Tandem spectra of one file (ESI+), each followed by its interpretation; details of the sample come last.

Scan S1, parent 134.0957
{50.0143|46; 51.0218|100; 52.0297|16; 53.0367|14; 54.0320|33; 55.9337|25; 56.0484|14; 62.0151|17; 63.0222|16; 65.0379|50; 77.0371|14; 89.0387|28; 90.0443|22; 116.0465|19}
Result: C9H12N+; most likely C9H11N as [M+H]+. No structure assigned. Confidence 0.90. Elutes at 0.6 min.
Annotated peaks: m/z 51.0218 C4H3+ loss of C5H9N; m/z 54.0320 C3H4N+ loss of C6H8; m/z 56.0484 C3H6N+ loss of C6H6; m/z 63.0222 C5H3+ loss of C4H9N; m/z 65.0379 C5H5+ loss of C4H7N; m/z 77.0371 C6H5+ loss of C3H7N; m/z 89.0387 C7H5+ loss of C2H7N

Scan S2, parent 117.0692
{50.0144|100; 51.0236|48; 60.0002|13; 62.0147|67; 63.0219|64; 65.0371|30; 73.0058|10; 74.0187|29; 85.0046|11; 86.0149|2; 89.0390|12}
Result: Ion formula probably C9H9+. Confidence 0.67. Elutes at 1.2 min.
Annotated peaks: m/z 51.0236 C4H3+ loss of C5H6; m/z 63.0219 C5H3+ loss of C4H6; m/z 65.0371 C5H5+ loss of C4H4; m/z 89.0390 C7H5+ loss of C2H4

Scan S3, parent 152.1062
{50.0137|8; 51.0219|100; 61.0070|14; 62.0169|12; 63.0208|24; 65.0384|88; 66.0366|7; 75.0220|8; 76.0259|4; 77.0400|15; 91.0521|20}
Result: Ion formula C9H14NO+; adduct and structure open. Confidence 1.00. Elutes at 1.4 min.
Annotated peaks: m/z 51.0219 C4H3+ loss of C5H11NO; m/z 65.0384 C5H5+ loss of C4H9NO

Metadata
Organism or sample type: Antarctic bacteria
Mass spectrometer: Agilent QTOF
Study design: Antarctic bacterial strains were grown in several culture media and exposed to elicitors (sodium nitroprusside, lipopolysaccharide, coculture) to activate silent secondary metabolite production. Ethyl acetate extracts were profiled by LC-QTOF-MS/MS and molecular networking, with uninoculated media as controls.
Medium: YES
Study: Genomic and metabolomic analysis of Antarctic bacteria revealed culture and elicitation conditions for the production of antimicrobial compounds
